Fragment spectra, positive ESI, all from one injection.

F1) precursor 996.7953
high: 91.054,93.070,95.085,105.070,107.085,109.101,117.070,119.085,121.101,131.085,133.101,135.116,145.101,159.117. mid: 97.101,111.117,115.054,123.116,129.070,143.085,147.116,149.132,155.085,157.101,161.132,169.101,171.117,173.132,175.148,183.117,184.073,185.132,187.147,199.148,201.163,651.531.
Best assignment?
[M+NH4]+ of TG 62:12, C65H102O6; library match, given at the level the spectrum supports. tR 4142 s.
Annotated peaks: 651.531 = C43H71O4+ | 201.163 = C15H21+ | 199.148 = C15H19+ | 187.147 = C14H19+ | 185.132 = C14H17+ | 183.117 = C14H15+ | 175.148 = C13H19+ | 173.132 = C13H17+ | 171.117 = C13H15+ | 169.101 = C13H13+ | 161.132 = C12H17+ | 159.117 = C12H15+ | 157.101 = C12H13+ | 155.085 = C12H11+ | 147.116 = C11H15+ | 145.101 = C11H13+ | 143.085 = C11H11+ | 135.116 = C10H15+ | 133.101 = C10H13+ | 131.085 = C10H11+ | 129.070 = C10H9+ | 123.116 = C9H15+ | 121.101 = C9H13+ | 119.085 = C9H11+ | 117.070 = C9H9+ | 115.054 = C9H7+ | 111.117 = C8H15+ | 109.101 = C8H13+ | 107.085 = C8H11+ | 105.070 = C8H9+ | 97.101 = C7H13+ | 95.085 = C7H11+ | 93.070 = C7H9+ | 91.054 = C7H7+

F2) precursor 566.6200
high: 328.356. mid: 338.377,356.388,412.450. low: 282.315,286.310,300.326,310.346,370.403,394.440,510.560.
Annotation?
Ion formula C38H80NO+; adduct and structure open. Class: Organonitrogen compounds. tR 4359 s.
Annotated peaks: 412.450 = C27H58NO+ | 370.403 = C24H52NO+ | 356.388 = C23H50NO+ | 338.377 = C23H48N+ | 328.356 = C21H46NO+ | 310.346 = C21H44N+ | 282.315 = C19H40N+
Candidates for C38H79NO [M+H]+, with the chance of each: 0.07 N-ethyl-N-octadecyloctadecan-1-amine oxide, CCCCCCCCCCCCCCCCCC[N+]([O-])(CC)CCCCCCCCCCCCCCCCCC | 0.05 N-ethoxy-N-octadecyloctadecan-1-amine, CCCCCCCCCCCCCCCCCCN(CCCCCCCCCCCCCCCCCC)OCC | 0.88 other

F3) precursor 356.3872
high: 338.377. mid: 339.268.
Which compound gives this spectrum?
Ion formula C23H50NO+; adduct and structure open. tR 4488 s.
Annotated peaks: 338.377 = C23H48N+
Candidates for C23H49NO [M+H]+, with the chance of each: 0.12 18-(pentylamino)octadecan-7-ol, CCCCCCC(O)CCCCCCCCCCCNCCCCC | 0.88 other

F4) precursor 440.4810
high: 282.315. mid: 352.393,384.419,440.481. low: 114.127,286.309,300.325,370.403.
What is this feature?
Ion formula C29H62NO+; adduct and structure open. tR 4121 s.
Annotated peaks: 440.481 = C29H62NO+ precursor | 384.419 = C25H54NO+ | 352.393 = C24H50N+ | 300.325 = C19H42NO+ | 286.309 = C18H40NO+ | 282.315 = C19H40N+ | 114.127 = C7H16N+

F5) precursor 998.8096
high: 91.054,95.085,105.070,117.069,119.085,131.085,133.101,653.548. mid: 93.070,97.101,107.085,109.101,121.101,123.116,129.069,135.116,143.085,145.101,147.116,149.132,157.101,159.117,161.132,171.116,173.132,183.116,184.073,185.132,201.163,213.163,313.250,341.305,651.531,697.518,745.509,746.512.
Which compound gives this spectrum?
triacylglycerol; TG 62:11; C65H104O6; [M+NH4]+. Only the total of carbons and double bonds is known. tR 4185 s.
Annotated peaks: 697.518 = C47H69O4+ | 653.548 = C43H73O4+ | 651.531 = C43H71O4+ | 341.305 = C21H41O3+ | 313.250 = C22H33O+ | 213.163 = C16H21+ | 201.163 = C15H21+ | 185.132 = C14H17+ | 183.116 = C14H15+ | 173.132 = C13H17+ | 171.116 = C13H15+ | 161.132 = C12H17+ | 159.117 = C12H15+ | 157.101 = C12H13+ | 149.132 = C11H17+ | 147.116 = C11H15+ | 145.101 = C11H13+ | 143.085 = C11H11+ | 135.116 = C10H15+ | 133.101 = C10H13+ | 131.085 = C10H11+ | 129.069 = C10H9+ | 123.116 = C9H15+ | 121.101 = C9H13+ | 119.085 = C9H11+ | 117.069 = C9H9+ | 109.101 = C8H13+ | 107.085 = C8H11+ | 105.070 = C8H9+ | 97.101 = C7H13+ | 95.085 = C7H11+ | 93.070 = C7H9+ | 91.054 = C7H7+

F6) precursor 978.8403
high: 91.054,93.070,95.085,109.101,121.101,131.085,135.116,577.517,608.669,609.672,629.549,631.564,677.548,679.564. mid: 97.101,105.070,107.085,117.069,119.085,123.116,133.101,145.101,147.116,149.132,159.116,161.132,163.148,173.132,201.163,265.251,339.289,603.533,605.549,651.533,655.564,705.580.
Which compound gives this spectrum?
Best ion formula, uncertain: C63H112NO6+. Class: Glycerolipids. tR 4254 s.
Annotated peaks: 705.580 = C47H77O4+ | 679.564 = C45H75O4+ | 677.548 = C45H73O4+ | 655.564 = C43H75O4+ | 651.533 = C43H71O4+ | 631.564 = C41H75O4+ | 629.549 = C41H73O4+ | 608.669 = C41H86NO+ | 605.549 = C39H73O4+ | 603.533 = C39H71O4+ | 577.517 = C37H69O4+ | 339.289 = C21H39O3+ | 265.251 = C18H33O+ | 201.163 = C15H21+ | 173.132 = C13H17+ | 163.148 = C12H19+ | 161.132 = C12H17+ | 159.116 = C12H15+ | 149.132 = C11H17+ | 147.116 = C11H15+ | 145.101 = C11H13+ | 135.116 = C10H15+ | 133.101 = C10H13+ | 131.085 = C10H11+ | 123.116 = C9H15+ | 121.101 = C9H13+ | 119.085 = C9H11+ | 117.069 = C9H9+ | 109.101 = C8H13+ | 107.085 = C8H11+ | 105.070 = C8H9+ | 97.101 = C7H13+ | 95.085 = C7H11+ | 93.070 = C7H9+ | 91.054 = C7H7+

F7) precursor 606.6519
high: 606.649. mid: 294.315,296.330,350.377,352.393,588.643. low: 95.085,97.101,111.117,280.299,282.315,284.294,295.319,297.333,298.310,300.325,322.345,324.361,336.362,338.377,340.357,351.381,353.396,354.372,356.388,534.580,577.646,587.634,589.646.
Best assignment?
Best ion formula, uncertain: C41H84NO+. tR 4181 s.
Annotated peaks: 606.649 = C41H84NO+ precursor | 588.643 = C41H82N+ | 356.388 = C23H50NO+ | 354.372 = C23H48NO+ | 352.393 = C24H50N+ | 350.377 = C24H48N+ | 338.377 = C23H48N+ | 300.325 = C19H42NO+ | 298.310 = C19H40NO+ | 296.330 = C20H42N+ | 294.315 = C20H40N+ | 282.315 = C19H40N+ | 97.101 = C7H13+
Candidates for C41H83NO [M+H]+, with the chance of each: 0.19 CCCCCCCCC=CCCCCCCCC[N+](C)([O-])CCCCCCCCCCCCCCCCCCCCCC (in silico) | 0.81 other

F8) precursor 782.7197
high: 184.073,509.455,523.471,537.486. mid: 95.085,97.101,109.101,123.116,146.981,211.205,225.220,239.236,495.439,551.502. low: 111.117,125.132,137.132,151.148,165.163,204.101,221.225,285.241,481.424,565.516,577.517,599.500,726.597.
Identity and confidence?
Level 3: TG 45:0 | C48H92O6 | [M+NH4]+. tR 4173 s.
Annotated peaks: 565.516 = C36H69O4+ | 551.502 = C35H67O4+ | 537.486 = C34H65O4+ | 523.471 = C33H63O4+ | 509.455 = C32H61O4+ | 495.439 = C31H59O4+ | 239.236 = C16H31O+ | 225.220 = C15H29O+ | 211.205 = C14H27O+ | 151.148 = C11H19+ | 137.132 = C10H17+ | 123.116 = C9H15+ | 111.117 = C8H15+ | 109.101 = C8H13+ | 97.101 = C7H13+ | 95.085 = C7H11+

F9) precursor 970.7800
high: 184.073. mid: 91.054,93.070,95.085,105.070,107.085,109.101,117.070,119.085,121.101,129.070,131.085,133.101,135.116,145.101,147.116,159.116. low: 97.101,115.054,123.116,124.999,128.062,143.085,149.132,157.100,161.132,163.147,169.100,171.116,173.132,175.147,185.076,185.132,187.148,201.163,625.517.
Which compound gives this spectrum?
Tentative: TG 60:11 (C63H100O6, [M+NH4]+). Only the total of carbons and double bonds is known. tR 4119 s.
Annotated peaks: 184.073 = C9H12O4+• | 173.132 = C13H17+ | 171.116 = C13H15+ | 169.100 = C13H13+ | 157.100 = C12H13+ | 147.116 = C11H15+ | 145.101 = C11H13+ | 143.085 = C11H11+ | 135.116 = C10H15+ | 133.101 = C10H13+ | 131.085 = C10H11+ | 129.070 = C10H9+ | 121.101 = C9H13+ | 119.085 = C9H11+ | 117.070 = C9H9+ | 109.101 = C8H13+ | 107.085 = C8H11+ | 105.070 = C8H9+ | 95.085 = C7H11+ | 93.070 = C7H9+ | 91.054 = C7H7+

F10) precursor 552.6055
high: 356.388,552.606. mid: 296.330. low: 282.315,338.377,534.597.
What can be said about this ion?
Ion formula C37H78NO+; adduct and structure open. tR 4354 s.
Annotated peaks: 552.606 = C37H78NO+ precursor | 356.388 = C23H50NO+ | 338.377 = C23H48N+ | 296.330 = C20H42N+

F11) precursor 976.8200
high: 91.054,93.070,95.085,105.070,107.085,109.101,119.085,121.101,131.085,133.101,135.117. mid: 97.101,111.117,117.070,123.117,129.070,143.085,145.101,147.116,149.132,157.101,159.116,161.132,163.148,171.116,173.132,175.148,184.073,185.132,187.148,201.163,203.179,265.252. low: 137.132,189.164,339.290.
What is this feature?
Best ion formula, uncertain: C63H110NO6+. tR 4213 s.
Annotated peaks: 339.290 = C21H39O3+ | 265.252 = C18H33O+ | 203.179 = C15H23+ | 201.163 = C15H21+ | 189.164 = C14H21+ | 187.148 = C14H19+ | 185.132 = C14H17+ | 184.073 = C9H12O4+• | 175.148 = C13H19+ | 173.132 = C13H17+ | 171.116 = C13H15+ | 163.148 = C12H19+ | 161.132 = C12H17+ | 159.116 = C12H15+ | 157.101 = C12H13+ | 149.132 = C11H17+ | 147.116 = C11H15+ | 145.101 = C11H13+ | 143.085 = C11H11+ | 137.132 = C10H17+ | 135.117 = C10H15+ | 133.101 = C10H13+ | 131.085 = C10H11+ | 129.070 = C10H9+ | 123.117 = C9H15+ | 121.101 = C9H13+ | 119.085 = C9H11+ | 117.070 = C9H9+ | 111.117 = C8H15+ | 109.101 = C8H13+ | 107.085 = C8H11+ | 105.070 = C8H9+ | 97.101 = C7H13+ | 95.085 = C7H11+ | 93.070 = C7H9+ | 91.054 = C7H7+

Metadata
Source: Homo sapiens
Acquired on: LTQ Orbitrap Velos
Study design: Lipidomics of primary human lung fibroblasts infected with recombinant MERS coronavirus (icMERS-CoV) or mock-infected, sampled over a 0 to 48 h time course. The design aims to capture host lipid responses to infection.
Sample: material: primary lung fibroblasts; method: lipidomics LC-MS/MS, HSST3 column, positive mode; treatment: mock infection (control); time: 0 h
Dataset: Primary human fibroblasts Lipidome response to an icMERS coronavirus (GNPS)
